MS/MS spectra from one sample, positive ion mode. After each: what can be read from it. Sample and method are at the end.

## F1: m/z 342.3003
62.060:999[C2H8NO+] 324.290:506[C20H38NO2+ loss of H2O] 95.086:146[C7H11+] 89.060:122 91.889:116 327.079:112 342.300:111[C20H40NO3+ precursor] 109.102:103[C8H13+] 90.977:95 83.086:90[C6H11+] 325.293:88 69.070:83[C5H9+] 121.102:75[C9H13+] 97.101:66[C7H13+]
Identity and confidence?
The ion is C20H40NO3+. Likely class: Organonitrogen compounds. Retention time: 323 s.

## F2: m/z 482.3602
104.107:999[C5H14NO+] 184.074:157[C5H15NO4P+] 86.097:125[C5H12N+] 125.000:85[C2H6O4P+] 60.081:59[C3H10N+] 105.111:58 482.361:50[C24H53NO6P+ precursor] 72.081:36 71.086:27 437.267:25 81.070:21 95.086:18 91.888:16 403.416:15
Best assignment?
LPC O-16:0, C24H52NO6P, [M+H]+ (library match). Branching and the place of the chain on the backbone are not determined. Compound class: ether lysophosphatidylcholine. Retention time: 324 s.

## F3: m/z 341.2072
341.207:999[C17H29N2O5+ precursor] 62.061:830[C2H8NO+] 179.086:531[C14H11+ loss of C3H18N2O5] 207.117:406[C16H15+ loss of CH14N2O5] 324.290:331 90.977:316 323.196:249[C17H27N2O4+ loss of H2O] 62.982:192 81.070:171[C6H9+] 95.086:137[C7H11+] 205.065:103 251.106:86 83.086:67[C6H11+] 57.070:64[C4H9+]
What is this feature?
Ion formula probably C17H29N2O5+. Retention time: 325 s.

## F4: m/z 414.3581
85.029:999[C4H5O2+] 119.086:412[C9H11+] 414.358:369[C24H48NO4+ precursor] 60.081:130[C3H10N+] 90.977:112 95.086:69[C7H11+] 81.070:64[C6H9+] 397.310:62 97.065:60[C6H9O+] 111.044:59[C6H7O2+] 97.101:58[C7H13+] 399.950:56 135.081:55[C9H11O+] 89.089:54
Identity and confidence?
The ion is C24H48NO4+. Likely class: Fatty Acyls. Retention time: 328 s.

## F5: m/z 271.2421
271.242:999[C20H31+ precursor] 95.086:376[C7H11+ loss of C13H20] 62.060:353 81.070:250[C6H9+ loss of C14H22] 109.101:231[C8H13+ loss of C12H18] 113.096:208 85.101:202[C6H13+ loss of C14H18] 90.977:199 121.101:195[C9H13+ loss of C11H18] 107.086:193[C8H11+ loss of C12H20] 147.117:193[C11H15+ loss of C9H16] 161.132:186[C12H17+ loss of C8H14] 149.133:161[C11H17+ loss of C9H14] 69.070:146[C5H9+]
What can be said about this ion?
The ion is C20H31+. Retention time: 330 s.

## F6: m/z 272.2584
62.060:999[C2H8NO+] 272.258:252[C16H34NO2+ precursor] 90.977:238 255.231:183[C16H31O2+ loss of NH3] 95.086:146[C7H11+ loss of C9H23NO2] 69.070:116[C5H9+] 109.101:112[C8H13+ loss of C8H21NO2] 254.248:98[C16H32NO+ loss of H2O] 57.070:88[C4H9+] 71.086:70[C5H11+] 228.196:69[C13H26NO2+ loss of C3H8] 123.117:68[C9H15+ loss of C7H19NO2] 230.248:68[C14H32NO+ loss of C2H2O] 85.101:60[C6H13+ loss of C10H21NO2]
Identity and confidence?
Level 3: NAE 14:0 | C16H33NO2 | [M+H]+. Retention time: 332 s.

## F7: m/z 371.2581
371.258:999[C24H35O3+ precursor] 81.070:360[C6H9+] 91.057:254 95.086:200[C7H11+] 109.101:152[C8H13+] 97.101:137[C7H13+] 83.086:135[C6H11+] 285.010:134 73.047:104 69.070:89[C5H9+] 57.070:84[C4H9+] 121.102:81[C9H13+] 335.295:80 135.117:80[C10H15+]
What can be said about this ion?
The ion is C24H35O3+. Retention time: 346 s.
Ranked candidates for C24H34O3 [M+H]+: 3-oxochola-4,6-dien-24-oate, CC(CCC(=O)O)C1CCC2C3C=CC4=CC(=O)CCC4(C)C3CCC12C: 20%; something else: 80%

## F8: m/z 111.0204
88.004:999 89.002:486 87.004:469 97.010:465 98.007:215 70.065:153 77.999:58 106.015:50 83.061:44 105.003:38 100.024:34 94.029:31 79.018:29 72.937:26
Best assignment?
Unknown. Retention time: 349 s.

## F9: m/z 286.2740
62.061:999[C2H8NO+] 286.274:183[C17H36NO2+ precursor] 269.247:140[C17H33O2+ loss of NH3] 244.121:95 109.102:60[C8H13+ loss of C9H23NO2] 71.086:56[C5H11+] 95.086:50[C7H11+ loss of C10H25NO2] 69.070:46[C5H9+] 81.070:42[C6H9+] 57.070:41[C4H9+] 123.117:39 258.137:39 83.086:34 135.117:33
What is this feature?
NAE 15:0, C17H35NO2, [M+H]+; N-acylethanolamine by its class-specific fragments. Retention time: 350 s.

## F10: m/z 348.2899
62.060:999[C2H8NO+] 133.102:143[C10H13+] 81.070:136[C6H9+] 119.086:135[C9H11+] 105.070:132[C8H9+] 95.086:129[C7H11+] 67.055:127[C5H7+] 93.070:126[C7H9+] 121.101:113[C9H13+] 79.054:102[C6H7+] 107.086:102[C8H11+] 91.054:88[C7H7+] 203.180:85[C15H23+ loss of C7H15NO2] 147.117:78[C11H15+]
What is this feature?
[M+H]+ of NAE 20:4, C22H37NO2 (rule-based lipid annotation). The chain is known only by its carbons and double bonds. Retention time: 356 s.

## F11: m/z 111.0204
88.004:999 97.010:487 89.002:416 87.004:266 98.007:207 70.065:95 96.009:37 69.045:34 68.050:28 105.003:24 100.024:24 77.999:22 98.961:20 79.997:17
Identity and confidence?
Not annotated. Retention time: 360 s.

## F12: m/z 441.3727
95.086:999[C7H11+] 109.101:633[C8H13+] 165.091:608[C10H13O2+] 107.086:489[C8H11+] 121.101:450[C9H13+] 135.117:447[C10H15+] 161.133:417[C12H17+] 163.148:410[C12H19+] 81.070:399[C6H9+] 203.180:373[C15H23+] 123.117:364[C9H15+] 147.117:325[C11H15+] 175.148:323[C13H19+] 133.102:304[C10H13+]
What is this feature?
The ion is C30H49O2+. Likely class: Prenol lipids. Retention time: 361 s.

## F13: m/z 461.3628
165.091:999[C10H13O2+] 205.123:121[C13H17O2+] 444.360:107[C29H48O3+•] 426.349:74 81.070:71[C6H9+] 166.094:65 164.084:56 95.086:54[C7H11+] 149.096:40[C10H13O+] 163.112:37 109.101:35 69.070:30 191.107:25 123.117:25
Best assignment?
The ion is C29H49O4+. Likely class: Prenol lipids. Retention time: 362 s.

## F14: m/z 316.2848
299.258:999[C18H35O3+ loss of NH3] 141.128:550 97.101:535[C7H13+] 83.086:520[C6H11+] 71.086:516[C5H11+] 57.070:514[C4H9+] 81.070:474[C6H9+] 245.227:413[C18H29+ loss of H9NO3] 69.070:363[C5H9+] 123.117:362[C9H15+ loss of C9H23NO3] 263.237:350[C18H31O+ loss of 2 H2O + NH3] 95.086:330[C7H11+] 109.102:291[C8H13+] 111.117:244[C8H15+]
Which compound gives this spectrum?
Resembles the [M+NH4]+ spectrum of Nephromopsic acid (CCCCCCCCCCCCCC1OC(=O)C(C)C1C(=O)O, m/z 344.2795); the precursor differs by -CO. Ion C18H38NO3+, neutral C18H34O3. The formula is firmer than the structure. Retention time: 366 s.

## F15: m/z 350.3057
62.060:999[C2H8NO+] 95.086:186[C7H11+] 81.070:185[C6H9+] 109.101:118[C8H13+] 93.070:118[C7H9+] 151.096:118 71.086:117[C5H11+] 67.055:109[C5H7+] 57.070:106[C4H9+] 90.055:95[C3H8NO2+] 89.060:90 121.101:84[C9H13+] 333.280:76[C22H37O2+ loss of NH3] 85.101:65[C6H13+]
Annotation?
[M+H]+ of NAE 20:3, C22H39NO2 (rule-based lipid annotation). Retention time: 368 s.

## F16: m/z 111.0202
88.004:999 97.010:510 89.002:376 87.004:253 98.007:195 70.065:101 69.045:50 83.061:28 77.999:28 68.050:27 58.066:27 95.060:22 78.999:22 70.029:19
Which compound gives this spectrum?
No annotation. Retention time: 382 s.

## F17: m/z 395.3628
395.364:999[C24H47N2O2+ precursor] 95.086:234[C7H11+] 97.101:212[C7H13+] 81.070:211[C6H9+] 83.086:200[C6H11+] 86.097:183[C5H12N+] 336.326:174[C22H42NO+ loss of C2H5NO] 109.101:172[C8H13+] 69.070:169[C5H9+] 319.299:163[C22H39O+ loss of C2H8N2O] 89.060:148 60.045:101[C2H6NO+] 195.123:97 353.353:92[C22H45N2O+ loss of C2H2O]
What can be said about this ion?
The ion is C24H47N2O2+. Retention time: 401 s.

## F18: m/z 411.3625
95.086:999[C7H11+] 109.101:947[C8H13+] 203.180:507[C15H23+] 189.164:474[C14H21+] 175.148:458[C13H19+] 121.101:452[C9H13+] 177.164:445[C13H21+] 135.117:439[C10H15+] 191.180:374[C14H23+] 81.070:353[C6H9+] 123.117:339[C9H15+] 107.086:339[C8H11+] 133.101:334[C10H13+] 163.148:332[C12H19+]
What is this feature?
The ion is C29H47O+. Retention time: 404 s.

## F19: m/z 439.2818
183.042:999[C5H12O5P+] 313.274:491[C19H37O3+ loss of C2H7O4P] 155.011:401[C3H8O5P+] 98.984:221[H4O4P+] 89.060:218[C4H9O2+] 165.091:206[C10H13O2+] 57.070:145[C4H9+] 109.101:135[C8H13+] 127.016:135[C2H8O4P+] 95.086:128[C7H11+] 239.149:116 314.277:105 81.070:96[C6H9+] 71.086:96[C5H11+]
Which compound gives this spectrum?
Likely formula C21H43O7P ([M+H]+, ion C21H44O7P+). Retention time: 406 s.
Ranked candidates for C21H43O7P [M+H]+: CCCCCCCCCCCCCCCC(=O)OCC(O)COP(=O)(O)OCC: 48%; CCCCCCCCCCCCCCCC(=O)OCC(O)COP(=O)(OC)OC: 10%; something else: 42%

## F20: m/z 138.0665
111.055:999[C5H7N2O+ loss of HCN] 138.067:592[C6H8N3O+ precursor] 98.071:461 122.071:239 116.972:184 74.097:179 121.040:169[C6H5N2O+ loss of NH3] 96.056:165[C4H6N3+ loss of C2H2O] 97.076:160 97.040:133[C4H5N2O+ loss of C2H3N] 70.029:120[C3H4NO+ loss of C3H4N2] 95.061:98[C5H7N2+ loss of HNCO] 56.050:98[C3H6N+ loss of C3H2N2O] 121.076:84
What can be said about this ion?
The ion is C6H8N3O+. Retention time: 410 s.

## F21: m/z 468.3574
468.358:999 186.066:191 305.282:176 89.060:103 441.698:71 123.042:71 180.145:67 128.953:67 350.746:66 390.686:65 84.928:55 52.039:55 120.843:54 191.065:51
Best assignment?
Unknown. Retention time: 440 s.

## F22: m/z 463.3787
139.076:999[C8H11O2+] 127.076:652[C7H11O2+] 57.070:500[C4H9+] 85.101:288[C6H13+] 71.086:268[C5H11+] 69.070:259[C5H9+] 177.091:220[C11H13O2+] 83.086:218[C6H11+] 81.070:208[C6H9+] 445.367:207[C29H49O3+ loss of H2O] 463.378:188[C29H51O4+ precursor] 97.101:166[C7H13+] 125.060:145[C7H9O2+] 109.065:141[C7H9O+]
What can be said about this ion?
The ion is C29H51O4+. Retention time: 456 s.
